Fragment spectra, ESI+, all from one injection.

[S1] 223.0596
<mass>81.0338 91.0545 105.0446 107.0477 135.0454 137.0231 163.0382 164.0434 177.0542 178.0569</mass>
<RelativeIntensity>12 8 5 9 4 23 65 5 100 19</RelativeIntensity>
<ann>"C5H5O+" "C7H7+" "" "C7H7O+" "" "C7H5O3+ (loss of C4H6O2)" "C9H7O3+ (loss of C2H4O2)" "" "C10H9O3+ (loss of CH2O2)" ""</ann>
Best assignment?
Ion C11H11O5+, likely [M+H]+ of C11H10O5; structure open. (p = 0.97). tR 3.1 min.

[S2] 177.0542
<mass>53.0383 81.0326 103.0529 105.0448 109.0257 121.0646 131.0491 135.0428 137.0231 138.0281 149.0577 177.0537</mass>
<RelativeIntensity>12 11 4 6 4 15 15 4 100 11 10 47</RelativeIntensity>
<ann>"C4H5+" "C5H5O+ (loss of C5H4O2)" "C8H7+ (loss of C2H2O3)" "" "" "C8H9O+ (loss of C2O2)" "C9H7O+ (loss of CH2O2)" "C8H7O2+ (loss of C2H2O)" "C7H5O3+ (loss of C3H4)" "" "" "C10H9O3+ precursor"</ann>
Which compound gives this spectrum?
The ion is C10H9O3+. (p = 1.00). tR 3.1 min.

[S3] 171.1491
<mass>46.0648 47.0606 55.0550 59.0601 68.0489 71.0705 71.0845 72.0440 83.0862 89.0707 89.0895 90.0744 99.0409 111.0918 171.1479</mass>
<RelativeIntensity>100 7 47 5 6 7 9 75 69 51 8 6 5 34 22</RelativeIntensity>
<ann>"C2H8N+" "" "C4H7+" "C2H7N2+" "C4H6N+" "" "C5H11+" "C3H6NO+ (loss of C6H13N)" "C6H11+ (piece *C1CCCCC1)" "C3H9N2O+ (loss of C6H10)" "" "" "" "C6H11N2+ (loss of C3H8O)" "C9H19N2O+ precursor"</ann>
Identity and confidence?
C9H18N2O, seen as [M+H]+; assigned to 3-Cyclohexyl-1,1-dimethylurea, CN(C)C(=O)NC1CCCCC1. Class: Organic carbonic acids and derivatives. (p = 0.90). tR 3.1 min.
Possible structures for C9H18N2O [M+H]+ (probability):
  90% 3-Cyclohexyl-1,1-dimethylurea, CN(C)C(=O)NC1CCCCC1
  10% none of these

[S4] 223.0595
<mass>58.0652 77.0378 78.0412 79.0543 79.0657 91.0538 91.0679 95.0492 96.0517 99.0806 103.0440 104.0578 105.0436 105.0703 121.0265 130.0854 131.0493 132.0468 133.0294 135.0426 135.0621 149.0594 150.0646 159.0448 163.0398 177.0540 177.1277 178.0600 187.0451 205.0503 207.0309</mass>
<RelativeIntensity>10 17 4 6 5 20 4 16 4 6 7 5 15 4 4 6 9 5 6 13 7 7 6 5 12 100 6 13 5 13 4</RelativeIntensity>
<ann>"" "C6H5+" "" "C6H7+" "" "C7H7+" "" "C6H7O+" "" "" "" "" "" "C8H9+" "" "" "C9H7O+ (loss of C2H4O4)" "" "C8H5O2+ (loss of C3H6O3)" "C8H7O2+ (loss of C3H4O3)" "" "C9H9O2+ (loss of C2H2O3)" "" "C10H7O2+ (loss of CH2O2 + H2O)" "C9H7O3+ (loss of C2H4O2)" "C10H9O3+ (loss of CH2O2)" "" "" "" "C11H9O4+ (loss of H2O)" ""</ann>
What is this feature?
The ion is C11H11O5+. (p = 0.99). tR 3.3 min.

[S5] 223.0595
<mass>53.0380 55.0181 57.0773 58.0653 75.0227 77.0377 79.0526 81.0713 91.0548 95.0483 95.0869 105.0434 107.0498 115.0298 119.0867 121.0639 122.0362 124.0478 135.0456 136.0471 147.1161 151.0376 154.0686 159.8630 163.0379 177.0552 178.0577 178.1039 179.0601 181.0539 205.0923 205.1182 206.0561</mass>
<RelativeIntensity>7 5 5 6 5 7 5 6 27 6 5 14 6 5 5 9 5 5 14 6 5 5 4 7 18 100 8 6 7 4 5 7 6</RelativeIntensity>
<ann>"C4H5+" "C3H3O+" "" "" "" "C6H5+" "" "" "C7H7+" "C6H7O+" "" "" "C7H7O+" "" "" "C8H9O+" "" "" "" "" "" "C8H7O3+ (loss of C3H4O2)" "" "" "C9H7O3+ (loss of C2H4O2)" "C10H9O3+ (loss of CH2O2)" "" "" "" "" "" "" ""</ann>
Which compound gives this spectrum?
The ion is C11H11O5+. (p = 0.98). tR 3.3 min.

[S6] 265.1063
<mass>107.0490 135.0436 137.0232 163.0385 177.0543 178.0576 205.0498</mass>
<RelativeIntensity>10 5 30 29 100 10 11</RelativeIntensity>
<ann>"C7H7O+" "C8H7O2+" "C7H5O3+" "C9H7O3+" "C10H9O3+ (loss of C4H8O2)" "" "C11H9O4+ (loss of C3H8O)"</ann>
Identity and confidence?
Ion C14H17O5+, likely [M+H]+ of C14H16O5; structure open. (p = 0.98). tR 3.1 min.

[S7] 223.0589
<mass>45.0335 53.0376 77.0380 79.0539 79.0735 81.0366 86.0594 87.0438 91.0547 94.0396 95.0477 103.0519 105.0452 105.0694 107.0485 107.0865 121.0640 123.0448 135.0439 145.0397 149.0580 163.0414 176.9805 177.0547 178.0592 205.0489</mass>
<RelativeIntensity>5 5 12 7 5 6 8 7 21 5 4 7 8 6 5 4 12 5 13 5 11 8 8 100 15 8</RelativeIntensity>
<ann>"C2H5O+" "C4H5+" "C6H5+" "C6H7+" "" "" "" "C4H7O2+" "C7H7+" "" "C6H7O+" "" "" "C8H9+" "C7H7O+" "C8H11+" "C8H9O+" "C7H7O2+" "C8H7O2+ (loss of C3H4O3)" "" "" "" "" "C10H9O3+ (loss of CH2O2)" "" "C11H9O4+ (loss of H2O)"</ann>
Which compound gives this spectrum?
Ion C11H11O5+, likely [M+H]+ of C11H10O5; structure open. (p = 0.83). tR 3.3 min.

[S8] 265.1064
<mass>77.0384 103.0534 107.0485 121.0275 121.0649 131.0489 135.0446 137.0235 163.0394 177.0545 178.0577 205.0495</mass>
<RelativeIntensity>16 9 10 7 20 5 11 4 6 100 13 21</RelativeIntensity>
<ann>"C6H5+" "C8H7+" "C7H7O+" "C7H5O2+" "C8H9O+" "C9H7O+" "C8H7O2+" "C7H5O3+" "C9H7O3+" "C10H9O3+ (loss of C4H8O2)" "" "C11H9O4+ (loss of C3H8O)"</ann>
Best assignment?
The ion is C14H17O5+. (p = 1.00). tR 3.3 min.

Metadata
Source: Nepenthes x ventrata
Acquired on: Bruker Daltonics maXis series
Method: diluted 1:10 injection, positive mode
Material: pitcher tissue
Extract: non-polar (MTBE)
Treatment: untreated (no prey)
Time: 0 h
Data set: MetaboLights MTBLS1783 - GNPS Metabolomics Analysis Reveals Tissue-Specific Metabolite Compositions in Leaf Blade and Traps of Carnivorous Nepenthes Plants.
